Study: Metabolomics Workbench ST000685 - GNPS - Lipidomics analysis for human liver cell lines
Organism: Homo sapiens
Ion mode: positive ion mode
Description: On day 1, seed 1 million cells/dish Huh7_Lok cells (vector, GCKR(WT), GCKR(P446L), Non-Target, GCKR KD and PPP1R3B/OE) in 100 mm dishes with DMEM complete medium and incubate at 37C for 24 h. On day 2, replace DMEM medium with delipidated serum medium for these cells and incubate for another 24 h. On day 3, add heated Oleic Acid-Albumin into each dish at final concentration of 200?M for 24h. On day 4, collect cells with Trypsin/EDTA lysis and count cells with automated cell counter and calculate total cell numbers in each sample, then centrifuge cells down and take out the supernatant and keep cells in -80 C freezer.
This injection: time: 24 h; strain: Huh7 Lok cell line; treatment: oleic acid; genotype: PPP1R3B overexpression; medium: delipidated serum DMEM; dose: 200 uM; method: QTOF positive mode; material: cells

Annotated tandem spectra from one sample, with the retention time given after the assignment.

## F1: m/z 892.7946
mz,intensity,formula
339.2884,27,
549.4841,19,
575.5024,690,C37H67O4+
576.5008,30,C36H66NO4+
577.5153,111,C37H69O4+
591.4963,57,C37H67O5+
592.4991,169,
593.5040,167,C36H67NO5+•
601.5167,80,
602.5208,16,
603.5335,706,C39H71O4+
604.5369,66,
605.5376,73,
619.5256,16,
620.5359,18,
621.5306,18,
839.7469,28,
857.7591,320,C55H101O6+ (H2O + NH3 lost)
875.7681,114,C55H103O7+ (NH3 lost)
892.7908,999,C55H106NO7+ precursor
Annotation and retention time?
Ion formula C55H106NO7+; adduct and structure open. (p = 0.99). Retention time: 568 s.

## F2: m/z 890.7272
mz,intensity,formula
265.2454,13,
309.2393,19,
311.2556,13,C19H35O3+
313.2753,16,
385.2708,13,C25H37O3+
543.4366,24,C35H59O4+
545.4571,139,C35H61O4+
549.4941,22,
550.4865,17,
567.4306,15,
573.4826,18,C37H65O4+
575.5046,18,C37H67O4+
577.5183,230,C37H69O4+
590.4868,21,
591.4955,182,C37H67O5+
603.5342,167,C39H71O4+
605.5427,52,
617.5171,79,
619.4730,39,C41H63O4+
619.5196,14,
621.4888,127,C41H65O4+
623.4977,34,C41H67O4+
645.5333,14,
808.5825,13,
847.6778,93,C55H91O6+ (C2H5N lost)
873.6883,30,
873.7560,64,
890.7238,999,C57H96NO6+ precursor
Annotation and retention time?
Ion formula C57H96NO6+; adduct and structure open. (p = 0.92). Retention time: 586 s.

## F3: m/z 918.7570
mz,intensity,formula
293.2269,11,
309.2421,9,
311.2366,20,C22H31O+
339.2897,19,C21H39O3+
571.4706,8,
573.4879,329,C37H65O4+
577.5162,8,
595.4723,28,C39H63O4+
597.4902,7,
603.5359,14,C39H71O4+
619.4715,76,C41H63O4+
619.5287,13,
649.5199,205,C43H69O4+
885.6718,46,
901.7314,49,C59H97O6+ (NH3 lost)
915.7930,7,
918.7559,999,C59H100NO6+ precursor
Which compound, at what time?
Lipid: TG 56:9 (C59H96O6, [M+NH4]+). Only the total of carbons and double bonds is known. Retention time: 599 s.

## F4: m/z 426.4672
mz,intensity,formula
58.0671,8,
324.3615,6,
338.3777,230,C23H48N+ (C5H12O lost)
339.3855,26,
340.3930,20,C23H50N+ (C5H10O lost)
356.3880,143,C23H50NO+ (C5H10 lost)
382.4397,10,C26H56N+ (C2H4O lost)
426.4672,999,C28H60NO+ precursor
Identity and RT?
Ion formula C28H60NO+; adduct and structure open. (p = 0.98). Retention time: 569 s.

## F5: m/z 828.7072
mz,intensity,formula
284.2949,40,C18H38NO+
311.2586,24,
504.5145,43,C34H66NO+
505.4257,82,C32H57O4+
507.4393,34,C32H59O4+
519.4409,55,C33H59O4+
522.5243,793,C34H68NO2+
529.4269,37,C34H57O4+
531.4406,127,C34H59O4+
533.4566,43,C34H61O4+
540.5349,211,C34H70NO3+
545.4564,53,C35H61O4+
547.4717,24,
557.4573,88,C36H61O4+
559.4716,294,C36H63O4+
561.4880,104,C36H65O4+
569.4580,26,
571.4703,66,C37H63O4+
572.5400,23,
573.4872,163,C37H65O4+
575.5052,26,
585.4871,47,C38H65O4+
587.5016,24,
599.5069,25,
793.6725,23,
810.7715,218,
811.6825,78,C52H91O6+ (NH3 lost)
828.7098,999,C52H94NO6+ precursor
Identity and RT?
Ion formula C52H94NO6+; adduct and structure open. (p = 0.98). Retention time: 584 s.

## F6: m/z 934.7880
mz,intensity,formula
293.2264,13,C22H29+
311.2379,14,C22H31O+
325.2725,6,
339.2910,12,
561.4829,7,C36H65O4+
575.4935,6,
587.5048,11,
589.5200,175,C38H69O4+
599.5057,10,
603.5346,43,C39H71O4+
609.4885,7,C40H65O4+
611.5069,42,
613.5245,13,
625.5235,18,
627.5373,9,
635.5037,39,C42H67O4+
637.5209,22,C42H69O4+
647.5037,8,C43H67O4+
649.5188,55,C43H69O4+
651.5131,6,
665.5569,15,
675.5330,11,C45H71O4+
852.7161,44,C58H94NO3+ (C2H10O3 lost)
876.7228,6,
916.8586,6,
917.7621,48,C60H101O6+ (NH3 lost)
930.7567,19,
934.7875,999,C60H104NO6+ precursor
Identity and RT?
Ion formula C60H104NO6+; adduct and structure open. (p = 0.99). Retention time: 614 s.

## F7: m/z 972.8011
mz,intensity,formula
116.1436,6,
311.2367,10,C22H31O+
339.2911,26,
365.3044,6,C23H41O3+
385.2739,6,C25H37O3+
575.5018,14,C37H67O4+
576.5082,7,
603.5374,13,
604.5372,8,
605.5468,12,C39H73O4+
623.5015,26,C41H67O4+
625.5225,10,
627.5346,125,C41H71O4+
633.5822,11,C41H77O4+
649.5204,99,C43H69O4+
651.5338,13,C43H71O4+
672.5685,6,C46H74NO2+
673.5219,29,C45H69O4+
673.5757,15,C43H77O5+
701.6147,6,
937.7772,8,
955.7817,35,
972.8047,999,C63H106NO6+ precursor
What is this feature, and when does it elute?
Ion formula C63H106NO6+; adduct and structure open. Likely class: Glycerolipids. (p = 0.99). Retention time: 620 s.

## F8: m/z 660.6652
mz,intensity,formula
252.2667,18,C17H34N+
264.2682,226,C18H34N+
280.2979,18,C19H38N+
282.2787,38,C18H36NO+
292.2994,169,C20H38N+
310.3116,30,C20H40NO+
320.3375,5,
368.3872,7,
376.3918,11,C26H50N+
396.4210,13,C26H54NO+
630.6584,16,
640.6257,8,
642.6473,128,
660.6654,999,C44H86NO2+ precursor
Which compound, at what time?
Fragments are those of a ceramide. Mass fits Cer 44:1;O2, C44H87NO3, as [M+H-H2O]+. Retention time: 558 s.

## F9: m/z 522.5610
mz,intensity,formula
212.2119,6,
270.2793,7,C17H36NO+
284.3300,9,C19H42N+
522.5620,999,C35H72NO+ precursor
Which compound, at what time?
Ion formula C35H72NO+; adduct and structure open. (p = 0.93). Retention time: 551 s.

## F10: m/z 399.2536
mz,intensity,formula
121.1013,26,C9H13+
147.1163,32,C11H15+
149.1361,33,
169.0850,34,C9H13O3+
181.0832,35,
189.1629,30,C14H21+
197.0802,553,C10H13O4+
209.0881,30,
211.0950,64,C11H15O4+
219.1000,29,C13H15O3+
221.1171,28,C13H17O3+
231.1002,52,C14H15O3+
235.1034,24,
237.1086,39,
263.1267,34,C15H19O4+
275.1252,39,
285.1477,51,C18H21O3+
299.1629,51,C19H23O3+
303.1650,24,
329.1695,33,
335.2047,22,
338.9643,62,
349.2168,38,C24H29O2+ (CH6O2 lost)
353.2511,58,
367.2276,149,C24H31O3+ (CH4O lost)
371.2574,23,C24H35O3+ (CO lost)
381.2425,169,C25H33O3+ (H2O lost)
399.2525,999,C25H35O4+ precursor
Which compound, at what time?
Ion formula C25H35O4+; adduct and structure open. (p = 0.98). Retention time: 600 s.

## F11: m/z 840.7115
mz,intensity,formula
271.2428,6,
283.2257,14,C17H31O3+
289.2503,10,C20H33O+
309.2389,11,
311.2587,18,C19H35O3+
339.2866,5,
493.4255,11,C31H57O4+
495.4415,33,C31H59O4+
517.4250,106,C33H57O4+
519.4403,24,C33H59O4+
541.4267,13,C35H57O4+
543.4410,39,C35H59O4+
545.4564,55,C35H61O4+
547.4747,8,
569.4549,28,C37H61O4+
571.4713,213,C37H63O4+
573.4855,63,C37H65O4+
575.5005,30,C37H67O4+
595.4676,14,C39H63O4+
597.4875,30,C39H65O4+
599.5026,25,C39H67O4+
623.4993,8,
763.4985,9,
775.5400,7,
782.5682,12,
805.6765,15,
823.6832,70,C53H91O6+ (NH3 lost)
840.7103,999,C53H94NO6+ precursor
Annotation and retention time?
Level 3: TG 50:6 | C53H90O6 | [M+NH4]+. Retention time: 581 s.

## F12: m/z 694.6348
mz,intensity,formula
339.2890,396,C21H39O3+
367.3208,45,C23H43O3+
395.3517,442,C25H47O3+
579.5338,80,C37H71O4+
659.5975,999,C43H79O4+ (H2O + NH3 lost)
672.6285,98,
677.6097,108,C43H81O5+ (NH3 lost)
694.6351,587,C43H84NO5+ precursor
Which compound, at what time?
Fragments are those of a diacylglycerol. Mass fits DG 18:1_22:1, C43H80O5, as [M+NH4]+. Retention time: 535 s.

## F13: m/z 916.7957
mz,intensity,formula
565.4799,12,
575.4980,18,
577.5178,16,
589.4847,21,C37H65O5+
591.4980,154,C37H67O5+
593.5160,22,C37H69O5+
601.5185,47,C39H69O4+
603.5343,176,C39H71O4+
617.5131,486,C39H69O5+
619.5276,66,C39H71O5+
629.5489,90,C41H73O4+
643.5300,19,
819.6519,12,
881.7548,25,C57H101O6+ (H2O + NH3 lost)
899.7708,165,C57H103O7+ (NH3 lost)
916.7970,999,C57H106NO7+ precursor
What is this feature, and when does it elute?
Ion C57H106NO7+, likely [M+NH4]+ of C57H102O7; structure open. Likely class: Glycerolipids. (p = 0.99). Retention time: 579 s.

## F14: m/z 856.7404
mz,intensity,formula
271.2406,7,
299.2558,11,C18H35O3+
339.2885,14,C21H39O3+
521.4545,12,C33H61O4+
533.4566,112,C34H61O4+
535.4719,18,C34H63O4+
545.4573,8,C35H61O4+
547.4726,40,C35H63O4+
549.4904,10,
557.4559,37,C36H61O4+
559.4718,68,C36H63O4+
561.4860,21,C36H65O4+
571.4713,26,C37H63O4+
573.4907,33,C37H65O4+
575.5015,11,C37H67O4+
585.4908,25,C38H65O4+
587.5033,171,C38H67O4+
589.5192,36,C38H69O4+
597.4913,13,
599.5052,19,C39H67O4+
601.5206,48,C39H69O4+
603.5346,13,C39H71O4+
613.5181,16,C40H69O4+
627.5366,9,C41H71O4+
821.7024,9,C54H93O5+ (H2O + NH3 lost)
839.7131,36,C54H95O6+ (NH3 lost)
853.9842,9,
856.7420,999,C54H98NO6+ precursor
Which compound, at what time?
triacylglycerol; TG 51:5; C54H94O6; [M+NH4]+. Only the total of carbons and double bonds is known. Retention time: 602 s.

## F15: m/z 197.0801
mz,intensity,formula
77.0390,21,C6H5+
79.0548,44,C6H7+
80.0639,25,
83.0493,92,C5H7O+
91.0543,14,
107.0482,27,C7H7O+ (C3H6O3 lost)
108.0572,19,
109.0643,21,C7H9O+ (C3H4O3 lost)
111.0436,128,C6H7O2+ (C4H6O2 lost)
121.0643,14,
123.0802,99,C8H11O+ (C2H2O3 lost)
135.0438,18,C8H7O2+ (C2H6O2 lost)
136.0515,144,C8H8O2+•
137.0587,46,C8H9O2+ (C2H4O2 lost)
139.0383,85,C7H7O3+ (C3H6O lost)
150.0312,21,
151.0752,207,C9H11O2+ (CH2O2 lost)
153.0542,21,C8H9O3+ (C2H4O lost)
154.0621,414,C8H10O3+•
155.9733,15,
164.0461,81,C9H8O3+•
165.0533,15,
167.0329,38,C8H7O4+ (C2H6 lost)
169.0853,177,C9H13O3+ (CO lost)
180.0422,14,
181.0476,19,
182.0571,217,C9H10O4+•
197.0808,999,C10H13O4+ precursor
What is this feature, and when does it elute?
Ion formula C10H13O4+; adduct and structure open. (p = 1.00). Retention time: 597 s.

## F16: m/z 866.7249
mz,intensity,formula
309.2422,9,C19H33O3+
311.2370,10,C22H31O+
311.2558,15,C19H35O3+
519.4439,8,
521.4561,121,C33H61O4+
543.4411,56,C35H59O4+
545.4570,54,C35H61O4+
551.5046,14,C35H67O4+
565.4846,7,
567.4464,10,
569.4594,11,C37H61O4+
571.4731,16,C37H63O4+
575.4998,8,C37H67O4+
579.5312,7,C37H71O4+
593.4617,10,
593.5146,17,C37H69O5+
595.4726,58,C39H63O4+
597.4877,103,C39H65O4+
599.5069,30,
601.5172,10,C39H69O4+
621.4865,27,C41H65O4+
623.5034,22,C41H67O4+
625.5210,10,C41H69O4+
808.5984,7,
831.6920,11,
849.6961,52,C55H93O6+ (NH3 lost)
863.9551,7,
866.7242,999,C55H96NO6+ precursor
Identity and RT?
Ion formula C55H96NO6+; adduct and structure open. Likely class: Glycerolipids. (p = 0.99). Retention time: 589 s.

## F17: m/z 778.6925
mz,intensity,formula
271.2282,13,
284.2945,18,C18H38NO+
479.4085,92,C30H55O4+
481.4259,57,C30H57O4+
491.4089,15,C31H55O4+
493.4243,54,C31H57O4+
504.5146,13,C34H66NO+
505.4212,32,C32H57O4+
507.4400,241,C32H59O4+
509.4565,100,C32H61O4+
519.4401,75,C33H59O4+
521.4548,130,C33H61O4+
522.5248,120,C34H68NO2+
533.4578,101,C34H61O4+
535.4709,139,C34H63O4+
540.5339,59,C34H70NO3+
547.4742,55,C35H63O4+
549.4863,69,C35H65O4+
561.4889,54,C36H65O4+
563.4990,40,C36H67O4+
575.5015,31,C37H67O4+
577.5182,15,C37H69O4+
589.5163,13,C38H69O4+
603.5324,18,C39H71O4+
743.6228,85,
760.7573,36,
761.6319,18,
778.6929,999,C48H92NO6+ precursor
Which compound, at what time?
Ion formula C48H92NO6+; adduct and structure open. (p = 1.00). Retention time: 585 s.

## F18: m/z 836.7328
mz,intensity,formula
184.0723,12,
523.4698,9,
537.4503,416,C33H61O5+
549.4875,235,C35H65O4+
551.5049,14,
563.4678,242,C35H63O5+
565.4832,195,C35H65O5+
577.5203,113,C37H69O4+
591.4989,158,C37H67O5+
651.5327,28,
653.5468,16,
653.6001,10,
680.6224,171,C42H82NO5+
777.5392,22,
777.5969,37,
819.7135,49,
836.7348,999,C51H98NO7+ precursor
What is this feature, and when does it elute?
Ion formula C51H98NO7+; adduct and structure open. (p = 0.99). Retention time: 553 s.

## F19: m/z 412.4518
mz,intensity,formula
268.3002,8,C18H38N+
282.3148,141,C19H40N+
283.3221,31,
284.3301,60,C19H42N+
299.3740,6,
300.3255,181,C19H42NO+
368.4231,6,
412.4519,999,C27H58NO+ precursor
Identity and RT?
Ion C27H58NO+, likely [M]+ of C27H58NO; structure open. Likely class: Organonitrogen compounds. (p = 0.92). Retention time: 546 s.

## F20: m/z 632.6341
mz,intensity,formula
252.2675,56,C17H34N+
264.2683,523,C18H34N+
282.2791,90,C18H36NO+
354.4089,15,
368.3890,17,
602.6241,23,C41H80NO+ (CH2O lost)
614.6248,101,C42H80NO+ (H2O lost)
632.6349,999,C42H82NO2+ precursor
What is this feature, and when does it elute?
Ion formula C42H82NO2+; adduct and structure open. (p = 1.00). Retention time: 537 s.

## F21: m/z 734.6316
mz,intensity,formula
124.9969,18,
184.0721,629,
185.0753,15,
265.2531,23,
409.3319,91,C25H45O4+
423.3450,14,
435.3493,130,
437.3620,20,
463.3787,60,C29H51O4+
465.3935,189,C29H53O4+
491.4066,18,
496.3311,26,
508.5021,32,
517.4249,21,
573.4969,28,
601.5235,34,
603.5319,62,C39H71O4+
629.5521,99,
717.5878,50,
717.6157,16,
717.6331,25,
732.2244,19,
734.6317,999,C45H84NO6+ precursor
Identity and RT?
triacylglycerol; TG 42:3; C45H80O6; [M+NH4]+. Only the total of carbons and double bonds is known. Retention time: 545 s.
